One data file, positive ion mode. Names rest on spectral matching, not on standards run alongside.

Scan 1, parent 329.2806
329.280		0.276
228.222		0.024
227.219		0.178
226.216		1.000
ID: Ion formula C18H37N2O3+; adduct and structure open. (p = 0.99). RT = 4.3 min.
Peak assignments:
m/z 226.216 C14H28NO+
m/z 329.280 C18H37N2O3+ (precursor)
Chance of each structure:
25% carboxymethyl-[2-(dodecanoylamino)ethyl]-dimethylazanium, CCCCCCCCCCCC(=O)NCC[N+](C)(C)CC(=O)[O-] as [M+H]+
8% carboxymethyl-dimethyl-[3-(undecanoylamino)propyl]azanium, CCCCCCCCCCC(=O)NCCC[N+](C)(C)CC(=O)O as [M]+
67% something else

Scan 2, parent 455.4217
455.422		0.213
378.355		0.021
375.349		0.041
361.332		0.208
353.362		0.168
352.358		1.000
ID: Ion formula C27H55N2O3+; adduct and structure open. (p = 0.93). RT = 7.1 min.
Peak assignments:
m/z 352.358 C23H46NO+
m/z 455.422 C27H55N2O3+ (precursor)
Chance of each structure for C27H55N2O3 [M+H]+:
50% carboxymethyl-[3-(icosanoylamino)propyl]-dimethylazanium, CCCCCCCCCCCCCCCCCCCC(=O)NCCC[N+](C)(C)CC(=O)O
50% something else

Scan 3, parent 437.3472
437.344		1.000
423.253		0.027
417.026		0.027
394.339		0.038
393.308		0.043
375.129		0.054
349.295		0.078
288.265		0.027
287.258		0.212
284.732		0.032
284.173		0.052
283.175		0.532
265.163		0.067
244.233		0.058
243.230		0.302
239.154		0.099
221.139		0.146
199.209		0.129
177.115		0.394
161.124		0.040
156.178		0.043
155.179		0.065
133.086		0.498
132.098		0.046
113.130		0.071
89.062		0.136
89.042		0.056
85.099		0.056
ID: Ion C23H49O7+, likely [M+H]+ of C23H48O7; structure open. Likely class: Organooxygen compounds. (p = 0.92). RT = 5.7 min.
Peak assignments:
m/z 133.086 C6H13O3+
m/z 155.179 C11H23+
m/z 221.139 C10H21O5+
m/z 243.230 C15H31O2+
m/z 265.163 C12H25O6+
m/z 283.175 C12H27O7+
m/z 287.258 C17H35O3+
m/z 349.295 C19H41O5+ (loss of C4H8O2)
m/z 437.344 C23H49O7+ (precursor)
Chance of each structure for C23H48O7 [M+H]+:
40% CCCCCCCCCCCOCCOCCOCCOCCOCCOCCO
60% something else

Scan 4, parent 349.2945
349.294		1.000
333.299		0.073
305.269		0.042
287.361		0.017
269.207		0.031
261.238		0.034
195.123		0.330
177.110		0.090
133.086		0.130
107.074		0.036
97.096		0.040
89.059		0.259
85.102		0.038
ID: Ion C19H41O5+, likely [M+H]+ of C19H40O5; structure open. (p = 0.95). RT = 5.6 min.
Peak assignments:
m/z 85.102 C6H13+
m/z 195.123 C8H19O5+
m/z 305.269 C17H37O4+ (loss of C2H4O)
m/z 349.294 C19H41O5+ (precursor)
Chance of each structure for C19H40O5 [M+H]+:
30% 2-[2-[2-(2-undecoxyethoxy)ethoxy]ethoxy]ethanol, CCCCCCCCCCCOCCOCCOCCOCCO
6% 2-[2-[2-[2-(3-methyldecoxy)ethoxy]ethoxy]ethoxy]ethanol, CCCCCCCC(C)CCOCCOCCOCCOCCO
5% 2-[2-[2-[2-(2-methyldecoxy)ethoxy]ethoxy]ethoxy]ethanol, CCCCCCCCC(C)COCCOCCOCCOCCO
4% 2-[2-[2-[2-(9-methyldecoxy)ethoxy]ethoxy]ethoxy]ethanol, CC(C)CCCCCCCCOCCOCCOCCOCCO
3% 2-[2-[2-[2-(4-methyldecoxy)ethoxy]ethoxy]ethoxy]ethanol, CCCCCCC(C)CCCOCCOCCOCCOCCO
52% something else

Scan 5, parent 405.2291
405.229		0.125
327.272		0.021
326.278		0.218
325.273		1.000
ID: Ion C18H38NaO6S+, likely [M+Na]+ of C18H38O6S; structure open. (p = 0.96). RT = 6.5 min.
Peak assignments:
m/z 325.273 C18H38NaO3+ (loss of SO3)
m/z 405.229 C18H38NaO6S+ (precursor)
Chance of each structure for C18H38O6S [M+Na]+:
43% 2-(2-tetradecoxyethoxy)ethyl hydrogen sulfate, CCCCCCCCCCCCCCOCCOCCOS(=O)(=O)O
57% something else

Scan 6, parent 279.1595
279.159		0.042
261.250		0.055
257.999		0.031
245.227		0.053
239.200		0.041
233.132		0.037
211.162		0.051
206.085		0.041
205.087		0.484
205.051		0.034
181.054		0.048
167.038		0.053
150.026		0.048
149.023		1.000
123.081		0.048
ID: Neutral formula C16H22O4 ([M+H]+); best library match Dibutyl phthalate, SMILES CCCCOC(=O)c1ccccc1C(=O)OCCCC. Could also be Diisobutyl phthalate (CC(C)COC(=O)c1ccccc1C(=O)OCC(C)C). RT = 6.4 min.
Peak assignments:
m/z 149.023 C8H5O3+
m/z 279.159 C16H23O4+ (precursor)

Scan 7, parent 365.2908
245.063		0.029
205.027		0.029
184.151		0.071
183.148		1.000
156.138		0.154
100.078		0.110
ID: Ion formula C20H37N4O2+; adduct and structure open. (p = 0.97). RT = 3.3 min.
Peak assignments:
m/z 156.138 C9H18NO+
m/z 183.148 C10H19N2O+

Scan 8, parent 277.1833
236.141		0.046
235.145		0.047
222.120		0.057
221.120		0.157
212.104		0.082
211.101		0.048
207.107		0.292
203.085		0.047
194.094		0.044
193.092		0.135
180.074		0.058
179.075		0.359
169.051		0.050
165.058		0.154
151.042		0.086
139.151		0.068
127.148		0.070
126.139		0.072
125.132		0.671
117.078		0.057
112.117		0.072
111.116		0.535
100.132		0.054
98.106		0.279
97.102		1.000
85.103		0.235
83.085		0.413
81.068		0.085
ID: Ion formula C14H29O3S+; adduct and structure open. (p = 0.97). RT = 4.7 min.
Peak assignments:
m/z 83.085 C6H11+
m/z 97.102 C7H13+
m/z 111.116 C8H15+
m/z 125.132 C9H17+
m/z 127.148 C9H19+
m/z 151.042 C5H11O3S+
m/z 165.058 C6H13O3S+
m/z 221.120 C10H21O3S+ (loss of C4H8)

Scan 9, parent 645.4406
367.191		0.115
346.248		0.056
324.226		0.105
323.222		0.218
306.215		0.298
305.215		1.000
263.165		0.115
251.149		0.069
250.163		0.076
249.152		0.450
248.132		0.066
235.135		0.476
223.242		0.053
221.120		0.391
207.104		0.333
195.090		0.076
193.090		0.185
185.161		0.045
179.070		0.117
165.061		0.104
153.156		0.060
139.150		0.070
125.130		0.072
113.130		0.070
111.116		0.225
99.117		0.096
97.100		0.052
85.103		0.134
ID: Ion formula C32H69O8S2+; adduct and structure open. (p = 0.95). RT = 5.4 min.
Peak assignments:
m/z 97.100 C7H13+
m/z 99.117 C7H15+
m/z 111.116 C8H15+
m/z 179.070 C10H11O3+
m/z 193.090 C8H17O3S+
m/z 207.104 C9H19O3S+
m/z 221.120 C10H21O3S+
m/z 223.242 C16H31+
m/z 235.135 C11H23O3S+
m/z 249.152 C12H25O3S+
m/z 263.165 C16H23O3+
m/z 305.215 C16H33O3S+

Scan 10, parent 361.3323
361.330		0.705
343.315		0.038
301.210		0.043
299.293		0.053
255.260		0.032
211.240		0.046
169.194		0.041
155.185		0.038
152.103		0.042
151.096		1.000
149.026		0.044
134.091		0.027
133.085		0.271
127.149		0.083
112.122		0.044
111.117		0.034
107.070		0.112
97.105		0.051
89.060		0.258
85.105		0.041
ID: Ion formula C21H45O4+; adduct and structure open. Likely class: Organooxygen compounds. (p = 1.00). RT = 7.1 min.
Peak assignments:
m/z 107.070 C4H11O3+
m/z 127.149 C9H19+
m/z 151.096 C6H15O4+
m/z 169.194 C12H25+
m/z 211.240 C15H31+
m/z 299.293 C19H39O2+ (loss of C2H6O2)
m/z 361.330 C21H45O4+ (precursor)

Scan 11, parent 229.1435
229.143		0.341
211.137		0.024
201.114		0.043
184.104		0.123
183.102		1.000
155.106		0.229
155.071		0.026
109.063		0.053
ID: Ion formula C12H21O4+; adduct and structure open. (p = 0.97). RT = 5.0 min.
Peak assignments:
m/z 109.063 C7H9O+
m/z 155.106 C9H15O2+ (loss of C3H6O2)
m/z 183.102 C10H15O3+ (loss of C2H6O)
m/z 229.143 C12H21O4+ (precursor)

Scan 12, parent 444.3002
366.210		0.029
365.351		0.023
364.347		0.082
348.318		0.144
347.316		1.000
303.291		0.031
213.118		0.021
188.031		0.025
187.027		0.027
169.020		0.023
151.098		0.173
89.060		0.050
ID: Ion C20H46NO7S+, likely [M+NH4]+ of C20H42O7S; structure open. (p = 0.97). RT = 6.6 min.
Peak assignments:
m/z 89.060 C4H9O2+
m/z 347.316 C20H43O4+ (loss of H3NO3S)
Chance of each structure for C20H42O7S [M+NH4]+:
50% 2-[2-(2-tetradecoxyethoxy)ethoxy]ethyl hydrogen sulfate, CCCCCCCCCCCCCCOCCOCCOCCOS(=O)(=O)O
50% something else

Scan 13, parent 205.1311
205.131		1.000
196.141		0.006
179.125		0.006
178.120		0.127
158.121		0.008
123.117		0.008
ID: Ion formula C10H18N2NaO+; adduct and structure open. (p = 0.93). RT = 3.3 min.
Peak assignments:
m/z 123.117 C9H15+ (loss of CH3N2NaO)
m/z 178.120 C9H17NNaO+ (loss of HCN)
m/z 205.131 C10H18N2NaO+ (precursor)

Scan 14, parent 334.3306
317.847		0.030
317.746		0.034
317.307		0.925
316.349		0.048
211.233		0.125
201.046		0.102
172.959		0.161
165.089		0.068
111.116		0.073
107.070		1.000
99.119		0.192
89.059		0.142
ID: Ion C19H44NO3+, likely [M+NH4]+ of C19H40O3; structure open. (p = 0.91). RT = 7.8 min.
Peak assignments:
m/z 107.070 C4H11O3+
m/z 111.116 C8H15+
m/z 317.307 C19H41O3+ (loss of NH3)
Chance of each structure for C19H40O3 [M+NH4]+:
30% 2-(2-pentadecoxyethoxy)ethanol, CCCCCCCCCCCCCCCOCCOCCO
3% CC(C)CCCCCCCCCCCCOCCOCCO (in silico)
67% something else

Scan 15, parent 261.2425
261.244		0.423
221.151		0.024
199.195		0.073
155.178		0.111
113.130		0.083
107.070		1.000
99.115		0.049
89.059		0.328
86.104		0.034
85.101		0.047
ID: Ion C15H33O3+, likely [M+H]+ of C15H32O3; structure open. Likely class: Organooxygen compounds. (p = 0.96). RT = 6.3 min.
Peak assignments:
m/z 85.101 C6H13+
m/z 107.070 C4H11O3+
m/z 155.178 C11H23+
m/z 261.244 C15H33O3+ (precursor)
Chance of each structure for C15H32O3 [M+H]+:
33% 2-(2-undecoxyethoxy)ethanol, CCCCCCCCCCCOCCOCCO
4% 2-(2-undecan-2-yloxyethoxy)ethanol, CCCCCCCCCC(C)OCCOCCO
63% something else

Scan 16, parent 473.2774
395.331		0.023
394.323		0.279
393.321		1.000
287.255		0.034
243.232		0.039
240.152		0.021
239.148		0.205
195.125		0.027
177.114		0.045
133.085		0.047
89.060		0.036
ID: Ion C21H45O9S+, likely [M+H]+ of C21H44O9S; structure open. (p = 0.91). RT = 5.6 min.
Peak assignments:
m/z 133.085 C6H13O3+
m/z 239.148 C10H23O6+
m/z 393.321 C21H45O6+ (loss of SO3)
Chance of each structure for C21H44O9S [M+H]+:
20% CCCCCCCCCCCOCCOCCOCCOCCOCCOS(=O)(=O)O (in silico)
80% something else

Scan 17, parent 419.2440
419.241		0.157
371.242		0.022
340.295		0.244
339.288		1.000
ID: Ion C19H40NaO6S+, likely [M+Na]+ of C19H40O6S; structure open. (p = 0.99). RT = 6.9 min.
Peak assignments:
m/z 339.288 C19H40NaO3+ (loss of SO3)
m/z 419.241 C19H40NaO6S+ (precursor)
Chance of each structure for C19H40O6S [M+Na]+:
20% 2-(2-pentadecoxyethoxy)ethyl hydrogen sulfate, CCCCCCCCCCCCCCCOCCOCCOS(=O)(=O)O
7% 1,3-bis(2-ethylhexoxy)propan-2-yl hydrogen sulfate, CCCCC(CC)COCC(COCC(CC)CCCC)OS(=O)(=O)O
6% [(2R)-3-hexadecoxy-2-hydroxypropyl] hydrogen sulfate, CCCCCCCCCCCCCCCCOCC(O)COS(=O)(=O)O
5% 1,3-bis(6-methylheptoxy)propan-2-yl hydrogen sulfate, CC(C)CCCCCOCC(COCCCCCC(C)C)OS(=O)(=O)O
62% something else

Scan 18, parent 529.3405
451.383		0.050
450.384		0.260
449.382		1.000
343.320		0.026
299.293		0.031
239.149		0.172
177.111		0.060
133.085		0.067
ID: Ion C25H53O9S+, likely [M+H]+ of C25H52O9S; structure open. (p = 0.92). RT = 7.3 min.
Peak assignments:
m/z 133.085 C6H13O3+
m/z 177.111 C8H17O4+
m/z 239.149 C10H23O6+
m/z 449.382 C25H53O6+ (loss of SO3)
Chance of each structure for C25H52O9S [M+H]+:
46% CCCCCCCCCCCCCCCOCCOCCOCCOCCOCCOS(=O)(=O)O
54% something else

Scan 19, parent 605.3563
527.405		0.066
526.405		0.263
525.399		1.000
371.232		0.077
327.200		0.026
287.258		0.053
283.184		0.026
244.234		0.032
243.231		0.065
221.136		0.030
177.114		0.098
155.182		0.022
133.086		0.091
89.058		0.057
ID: Ion C27H57O12S+, likely [M+H]+ of C27H56O12S; structure open. (p = 0.96). RT = 5.7 min.
Peak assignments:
m/z 133.086 C6H13O3+
m/z 243.231 C15H31O2+
m/z 287.258 C17H35O3+
m/z 525.399 C27H57O9+ (loss of SO3)
Chance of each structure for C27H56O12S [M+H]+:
22% CCCCCCCCCCCOCCOCCOCCOCCOCCOCCOCCOCCOS(=O)(=O)O (in silico)
78% something else

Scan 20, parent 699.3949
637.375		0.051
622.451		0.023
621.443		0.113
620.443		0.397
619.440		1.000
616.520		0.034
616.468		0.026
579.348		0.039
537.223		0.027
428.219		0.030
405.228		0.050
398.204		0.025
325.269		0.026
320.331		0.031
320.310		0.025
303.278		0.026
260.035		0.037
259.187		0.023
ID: Ion C31H64NaO13S+, likely [M+Na]+ of C31H64O13S; structure open. Likely class: Organic sulfuric acids and derivatives. (p = 0.92). RT = 6.5 min.
Peak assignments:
m/z 405.228 C18H38NaO6S+
m/z 619.440 C31H64NaO10+ (loss of SO3)
m/z 637.375 C29H58NaO13+ (loss of C2H6S)
Chance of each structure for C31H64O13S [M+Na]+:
49% CCCCCCCCCCCCCOCCOCCOCCOCCOCCOCCOCCOCCOCCOS(=O)(=O)O
51% something else

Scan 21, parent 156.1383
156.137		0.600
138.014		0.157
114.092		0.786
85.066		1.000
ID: Ion C9H18NO+, likely [M+H]+ of C9H17NO; structure open. (p = 0.94). RT = 3.3 min.
Peak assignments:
m/z 85.066 C5H9O+ (loss of C4H9N)
m/z 114.092 C6H12NO+ (loss of C3H6)
m/z 156.137 C9H18NO+ (precursor)

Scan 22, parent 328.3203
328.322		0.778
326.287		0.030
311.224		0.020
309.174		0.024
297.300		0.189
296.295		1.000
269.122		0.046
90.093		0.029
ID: Ion C20H42NO2+, likely [M+H]+ of C20H41NO2; structure open. (p = 0.97). RT = 7.5 min.
Peak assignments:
m/z 296.295 C19H38NO+ (loss of CH4O)
m/z 328.322 C20H42NO2+ (precursor)
Chance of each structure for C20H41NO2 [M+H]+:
49% N-(3-methoxypropyl)hexadecanamide, CCCCCCCCCCCCCCCC(=O)NCCCOC
51% something else

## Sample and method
Organism: Homo sapiens
Mass spectrometer: maXis
Preparation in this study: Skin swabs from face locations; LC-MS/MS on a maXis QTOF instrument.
Run type: standard
Material: Colgate facial cleanser product, diluted 1 to 10
Project: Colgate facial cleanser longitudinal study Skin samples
Keywords: Facial cleanser, skin, temporal
Accession: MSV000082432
